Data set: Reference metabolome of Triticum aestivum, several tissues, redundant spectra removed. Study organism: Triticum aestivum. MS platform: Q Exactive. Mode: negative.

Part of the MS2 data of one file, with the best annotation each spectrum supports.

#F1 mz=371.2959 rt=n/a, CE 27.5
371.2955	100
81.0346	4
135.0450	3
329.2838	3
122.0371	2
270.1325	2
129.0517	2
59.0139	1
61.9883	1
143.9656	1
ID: The ion is C25H39O2-. Likely class: Phenols.
Fragment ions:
  59.0139 C2H3O2-
  81.0346 C5H5O-
  122.0371 C7H6O2-•
  135.0450 C8H7O2-
  329.2838 C23H37O- (C2H2O lost)
  371.2955 C25H39O2- precursor

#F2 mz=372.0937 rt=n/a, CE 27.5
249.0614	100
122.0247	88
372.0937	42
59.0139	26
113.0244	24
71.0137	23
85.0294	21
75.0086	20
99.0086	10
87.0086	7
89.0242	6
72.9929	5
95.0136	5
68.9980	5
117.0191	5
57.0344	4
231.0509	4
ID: The ion is C15H18NO10-. Likely class: Organooxygen compounds.
Fragment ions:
  59.0139 C2H3O2-
  68.9980 C3HO2-
  71.0137 C3H3O2-
  72.9929 C2HO3-
  75.0086 C2H3O3-
  85.0294 C4H5O2-
  87.0086 C3H3O3-
  89.0242 C3H5O3-
  95.0136 C5H3O2-
  99.0086 C4H3O3-
  113.0244 C5H5O3-
  117.0191 C4H5O4-
  122.0247 C6H4NO2-
  249.0614 C9H13O8-
  372.0937 C15H18NO10- precursor

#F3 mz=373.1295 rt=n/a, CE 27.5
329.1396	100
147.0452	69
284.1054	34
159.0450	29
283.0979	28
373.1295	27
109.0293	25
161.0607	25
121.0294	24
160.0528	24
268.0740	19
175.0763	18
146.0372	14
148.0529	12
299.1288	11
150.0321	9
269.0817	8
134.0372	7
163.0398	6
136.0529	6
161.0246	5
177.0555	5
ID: Ion C20H21O7-, likely [M-H]- of C20H22O7; structure open.
Fragment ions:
  109.0293 C6H5O2-
  121.0294 C7H5O2-
  146.0372 C9H6O2-•
  147.0452 C9H7O2-
  148.0529 C9H8O2-•
  159.0450 C10H7O2-
  160.0528 C10H8O2-•
  161.0246 C9H5O3-
  161.0607 C10H9O2-
  163.0398 C9H7O3-
  175.0763 C11H11O2-
  177.0555 C10H9O3-
  268.0740 C16H12O4-•
  269.0817 C16H13O4-
  283.0979 C17H15O4- (C3H6O3 lost)
  284.1054 C17H16O4-•
  299.1288 C18H19O4- (C2H2O3 lost)
  329.1396 C19H21O5- (CO2 lost)
  373.1295 C20H21O7- precursor
Candidates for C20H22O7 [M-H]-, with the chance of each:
  0.14 lariciresinoic acid, COc1cc(CC2COC(c3ccc(O)c(OC)c3)C2C(=O)O)ccc1O
  0.05 isohydroxymatairesinol, COc1cc(CC2C(=O)OC(c3ccc(O)c(OC)c3)C2CO)ccc1O
  0.81 not listed

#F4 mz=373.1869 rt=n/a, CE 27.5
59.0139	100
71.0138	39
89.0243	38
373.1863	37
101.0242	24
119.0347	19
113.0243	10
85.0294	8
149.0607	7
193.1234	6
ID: [M-H]-, C18H30O8, CCC=CCC1C(CC(=O)O)CCC1OC1OC(CO)C(O)C(O)C1O, 2-[2-[(Z)-pent-2-enyl]-3-[3,4,5-trihydroxy-6-(hydroxymethyl)oxan-2-yl]oxycyclopentyl]acetic acid [level 2] Isomers are not excluded. (Lipids and lipid-like molecules > Fatty Acyls).
Fragment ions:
  59.0139 C2H3O2-
  71.0138 C3H3O2-
  85.0294 C4H5O2-
  89.0243 C3H5O3-
  101.0242 C4H5O3-
  113.0243 C5H5O3-
  119.0347 C4H7O4-
  193.1234 C12H17O2-
  373.1863 C18H29O8- precursor

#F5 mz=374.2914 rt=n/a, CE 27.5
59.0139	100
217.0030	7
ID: The ion is C20H40NO5-.
Fragment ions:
  59.0139 C2H3O2-

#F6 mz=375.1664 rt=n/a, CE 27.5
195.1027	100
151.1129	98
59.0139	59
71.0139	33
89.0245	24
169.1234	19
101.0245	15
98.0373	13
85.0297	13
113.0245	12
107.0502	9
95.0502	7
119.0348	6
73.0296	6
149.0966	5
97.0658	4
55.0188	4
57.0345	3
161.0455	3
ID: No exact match. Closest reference: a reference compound, CC(CCC1C(C(=O)O)=CC(=O)CC1(C)C)OC1OC(CO)C(O)C(O)C1O ([M-H]- 401.1817), shifted by -26.0157 (-C2H2). Likely C17H28O9, observed as [M-H]-. Probably C2H2 fewer; the site is not known. The link is tentative.
Fragment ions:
  55.0188 C3H3O-
  57.0345 C3H5O-
  59.0139 C2H3O2-
  71.0139 C3H3O2-
  73.0296 C3H5O2-
  85.0297 C4H5O2-
  89.0245 C3H5O3-
  97.0658 C6H9O-
  101.0245 C4H5O3-
  107.0502 C7H7O-
  113.0245 C5H5O3-
  119.0348 C4H7O4-
  151.1129 C10H15O-
  161.0455 C6H9O5-
  169.1234 C10H17O2-
  195.1027 C11H15O3-

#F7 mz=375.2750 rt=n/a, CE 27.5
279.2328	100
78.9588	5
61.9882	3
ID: The ion is C20H39O6-.
Fragment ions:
  279.2328 C18H31O2- (C2H8O4 lost)

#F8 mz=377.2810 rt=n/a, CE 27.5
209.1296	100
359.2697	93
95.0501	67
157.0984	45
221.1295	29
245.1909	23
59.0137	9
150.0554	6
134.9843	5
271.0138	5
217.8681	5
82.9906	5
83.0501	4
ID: Best formula C22H38N2O3 as [M-H]-; not identified further.
Fragment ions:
  59.0137 C2H3O2-
  83.0501 C5H7O-
  95.0501 C6H7O-
  150.0554 C8H8NO2-
  157.0984 C7H13N2O2-
  209.1296 C11H17N2O2-
  221.1295 C12H17N2O2-
  245.1909 C17H25O-
  359.2697 C22H35N2O2- (H2O lost)

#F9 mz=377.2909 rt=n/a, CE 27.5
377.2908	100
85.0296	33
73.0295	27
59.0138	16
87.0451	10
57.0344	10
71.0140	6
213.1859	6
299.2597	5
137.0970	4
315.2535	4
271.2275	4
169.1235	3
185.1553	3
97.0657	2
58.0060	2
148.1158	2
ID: Ion formula probably C20H41O6-.
Fragment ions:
  57.0344 C3H5O-
  59.0138 C2H3O2-
  71.0140 C3H3O2-
  73.0295 C3H5O2-
  85.0296 C4H5O2-
  87.0451 C4H7O2-
  97.0657 C6H9O-
  137.0970 C9H13O-
  169.1235 C10H17O2-
  185.1553 C11H21O2-
  213.1859 C13H25O2-
  271.2275 C16H31O3-
  299.2597 C18H35O3- (C2H6O3 lost)
  315.2535 C18H35O4- (C2H6O2 lost)
  377.2908 C20H41O6- precursor

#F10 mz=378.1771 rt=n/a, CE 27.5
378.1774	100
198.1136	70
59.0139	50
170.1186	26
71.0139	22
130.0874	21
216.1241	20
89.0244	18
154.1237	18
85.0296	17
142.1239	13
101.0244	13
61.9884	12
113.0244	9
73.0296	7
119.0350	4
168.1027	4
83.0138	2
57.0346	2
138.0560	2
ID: The ion is C16H28NO9-.
Fragment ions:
  59.0139 C2H3O2-
  71.0139 C3H3O2-
  73.0296 C3H5O2-
  85.0296 C4H5O2-
  89.0244 C3H5O3-
  101.0244 C4H5O3-
  113.0244 C5H5O3-
  119.0350 C4H7O4-
  130.0874 C6H12NO2-
  142.1239 C8H16NO-
  154.1237 C9H16NO-
  168.1027 C9H14NO2-
  170.1186 C9H16NO2-
  198.1136 C10H16NO3-
  216.1241 C10H18NO4-
  378.1774 C16H28NO9- precursor

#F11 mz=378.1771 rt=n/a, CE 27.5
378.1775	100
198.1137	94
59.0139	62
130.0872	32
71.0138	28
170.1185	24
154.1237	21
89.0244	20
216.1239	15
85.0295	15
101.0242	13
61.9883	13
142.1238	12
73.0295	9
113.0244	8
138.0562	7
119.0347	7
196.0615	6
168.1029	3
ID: The ion is C16H28NO9-.
Fragment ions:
  59.0139 C2H3O2-
  71.0138 C3H3O2-
  73.0295 C3H5O2-
  85.0295 C4H5O2-
  89.0244 C3H5O3-
  101.0242 C4H5O3-
  113.0244 C5H5O3-
  119.0347 C4H7O4-
  130.0872 C6H12NO2-
  138.0562 C7H8NO2-
  142.1238 C8H16NO-
  154.1237 C9H16NO-
  170.1185 C9H16NO2-
  196.0615 C9H10NO4-
  198.1137 C10H16NO3-
  216.1239 C10H18NO4-
  378.1775 C16H28NO9- precursor

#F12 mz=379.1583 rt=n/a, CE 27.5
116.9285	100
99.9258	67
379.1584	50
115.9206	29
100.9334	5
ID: Unknown.

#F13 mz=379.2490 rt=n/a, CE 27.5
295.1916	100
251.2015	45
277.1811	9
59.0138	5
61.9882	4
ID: The ion is C22H35O5-.
Fragment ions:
  59.0138 C2H3O2-
  251.2015 C16H27O2-
  277.1811 C17H25O3-
  295.1916 C17H27O4- (C5H8O lost)

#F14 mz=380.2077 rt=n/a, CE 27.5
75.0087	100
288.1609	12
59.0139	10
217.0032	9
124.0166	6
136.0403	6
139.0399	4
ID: Formula C20H31NO6 ([M-H]-), rings plus double bonds: 6. No structure assigned.
Fragment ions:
  59.0139 C2H3O2-
  75.0087 C2H3O3-
  136.0403 C7H6NO2-
  139.0399 C7H7O3-
  288.1609 C17H22NO3- (C3H8O3 lost)

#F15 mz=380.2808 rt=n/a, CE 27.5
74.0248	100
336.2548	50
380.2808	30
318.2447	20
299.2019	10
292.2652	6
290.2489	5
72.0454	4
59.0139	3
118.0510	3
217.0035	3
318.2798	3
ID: Ion C22H38NO4-, likely [M-H]- of C22H39NO4; structure open. Likely class: Carboxylic acids and derivatives.
Fragment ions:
  72.0454 C3H6NO-
  74.0248 C2H4NO2-
  290.2489 C19H32NO- (C3H6O3 lost)
  292.2652 C19H34NO- (C3H4O3 lost)
  299.2019 C20H27O2- (C2H11NO2 lost)
  336.2548 C20H34NO3- (C2H4O lost)
  380.2808 C22H38NO4- precursor

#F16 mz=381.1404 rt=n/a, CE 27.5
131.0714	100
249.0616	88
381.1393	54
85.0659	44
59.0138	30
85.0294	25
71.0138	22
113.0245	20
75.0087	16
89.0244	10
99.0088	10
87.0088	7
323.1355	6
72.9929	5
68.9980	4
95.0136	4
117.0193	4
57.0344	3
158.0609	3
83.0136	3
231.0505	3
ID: The ion is C15H25O11-.
Fragment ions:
  59.0138 C2H3O2-
  68.9980 C3HO2-
  71.0138 C3H3O2-
  72.9929 C2HO3-
  75.0087 C2H3O3-
  85.0294 C4H5O2-
  85.0659 C5H9O-
  87.0088 C3H3O3-
  89.0244 C3H5O3-
  99.0088 C4H3O3-
  113.0245 C5H5O3-
  131.0714 C6H11O3-
  249.0616 C9H13O8-
  381.1393 C15H25O11- precursor

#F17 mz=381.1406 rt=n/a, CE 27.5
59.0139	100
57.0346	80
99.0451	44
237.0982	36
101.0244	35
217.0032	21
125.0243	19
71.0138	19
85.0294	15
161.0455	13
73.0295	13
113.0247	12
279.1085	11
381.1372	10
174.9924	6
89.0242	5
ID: The ion is C15H25O11-. Likely class: Saccharolipids.
Fragment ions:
  57.0346 C3H5O-
  59.0139 C2H3O2-
  71.0138 C3H3O2-
  73.0295 C3H5O2-
  85.0294 C4H5O2-
  89.0242 C3H5O3-
  99.0451 C5H7O2-
  101.0244 C4H5O3-
  113.0247 C5H5O3-
  125.0243 C6H5O3-
  161.0455 C6H9O5-
  237.0982 C9H17O7-
  279.1085 C11H19O8-
  381.1372 C15H25O11- precursor

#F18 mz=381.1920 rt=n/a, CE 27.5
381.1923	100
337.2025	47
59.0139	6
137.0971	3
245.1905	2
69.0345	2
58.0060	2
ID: Ion C20H29O7-, likely [M-H]- of C20H30O7; structure open.
Fragment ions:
  59.0139 C2H3O2-
  69.0345 C4H5O-
  137.0971 C9H13O-
  245.1905 C17H25O-
  337.2025 C19H29O5- (CO2 lost)
  381.1923 C20H29O7- precursor

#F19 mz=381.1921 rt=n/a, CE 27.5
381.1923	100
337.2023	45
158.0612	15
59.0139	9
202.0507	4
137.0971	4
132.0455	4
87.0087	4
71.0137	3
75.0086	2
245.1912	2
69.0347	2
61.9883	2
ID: Ion C20H29O7-, likely [M-H]- of C20H30O7; structure open.
Fragment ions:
  59.0139 C2H3O2-
  69.0347 C4H5O-
  71.0137 C3H3O2-
  75.0086 C2H3O3-
  87.0087 C3H3O3-
  137.0971 C9H13O-
  245.1912 C17H25O-
  337.2023 C19H29O5- (CO2 lost)
  381.1923 C20H29O7- precursor

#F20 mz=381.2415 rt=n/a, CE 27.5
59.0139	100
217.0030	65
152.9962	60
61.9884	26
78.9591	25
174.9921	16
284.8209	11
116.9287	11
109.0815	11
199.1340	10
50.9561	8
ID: Not annotated.

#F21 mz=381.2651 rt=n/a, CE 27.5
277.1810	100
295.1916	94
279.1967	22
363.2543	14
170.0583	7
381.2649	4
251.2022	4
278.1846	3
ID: Ion C22H37O5-, likely [M-H]- of C22H38O5; structure open. Likely class: Fatty Acyls.
Fragment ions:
  277.1810 C17H25O3-
  279.1967 C17H27O3-
  295.1916 C17H27O4- (C5H10O lost)
  363.2543 C22H35O4- (H2O lost)
  381.2649 C22H37O5- precursor

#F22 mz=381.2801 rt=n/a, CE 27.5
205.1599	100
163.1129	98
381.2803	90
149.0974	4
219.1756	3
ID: Ion C26H37O2-, likely [M-H]- of C26H38O2; structure open. Likely class: Benzene and substituted derivatives.
Fragment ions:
  149.0974 C10H13O-
  163.1129 C11H15O-
  205.1599 C14H21O-
  381.2803 C26H37O2- precursor
Candidates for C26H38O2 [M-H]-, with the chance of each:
  0.44 Cc1cc(Cc2cc(C(C)(C)C)cc(C(C)(C)C)c2O)c(O)c(C(C)(C)C)c1
  0.56 not listed

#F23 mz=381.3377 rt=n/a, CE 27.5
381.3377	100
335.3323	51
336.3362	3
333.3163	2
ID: Level 4: C24H45O3-.
Fragment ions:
  335.3323 C23H43O- (CH2O2 lost)
  381.3377 C24H45O3- precursor

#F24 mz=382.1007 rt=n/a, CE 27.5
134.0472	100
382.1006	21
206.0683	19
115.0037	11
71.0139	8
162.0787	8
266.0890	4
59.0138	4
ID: S-N6-succinyladenosine, C14H17N5O8, [M-H]-, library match (level 2). SMILES O=C(O)CC(Nc1ncnc2c1ncn2C1OC(CO)C(O)C1O)C(=O)O. Class: Nucleosides, nucleotides, and analogues > Purine nucleosides.
Fragment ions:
  71.0139 C3H3O2-
  115.0037 C4H3O4-
  134.0472 C5H4N5- deprotonated adenine
  162.0787 C7H8N5-
  206.0683 C8H8N5O2-
  266.0890 C10H12N5O4-
  382.1006 C14H16N5O8- precursor

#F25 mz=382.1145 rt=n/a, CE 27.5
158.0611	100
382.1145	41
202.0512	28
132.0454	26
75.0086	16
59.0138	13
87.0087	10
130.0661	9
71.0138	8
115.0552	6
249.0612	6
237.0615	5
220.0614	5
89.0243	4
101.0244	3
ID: Ion C17H20NO9-, likely [M-H]- of C17H21NO9; structure open.
Fragment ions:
  59.0138 C2H3O2-
  71.0138 C3H3O2-
  75.0086 C2H3O3-
  87.0087 C3H3O3-
  89.0243 C3H5O3-
  115.0552 C9H7-
  130.0661 C9H8N-
  132.0454 C8H6NO-
  158.0611 C10H8NO-
  202.0512 C11H8NO3-
  220.0614 C11H10NO4-
  237.0615 C8H13O8-
  249.0612 C9H13O8-
  382.1145 C17H20NO9- precursor
Candidates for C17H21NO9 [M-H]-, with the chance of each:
  0.09 O=C(O)C(Cc1c[nH]c2ccc(O)cc12)OC1OC(CO)C(O)C(O)C1O (in silico)
  0.03 O=C(O)C(CC1C(=O)Nc2ccccc21)OC1OC(CO)C(O)C(O)C1O (in silico)
  0.88 not listed
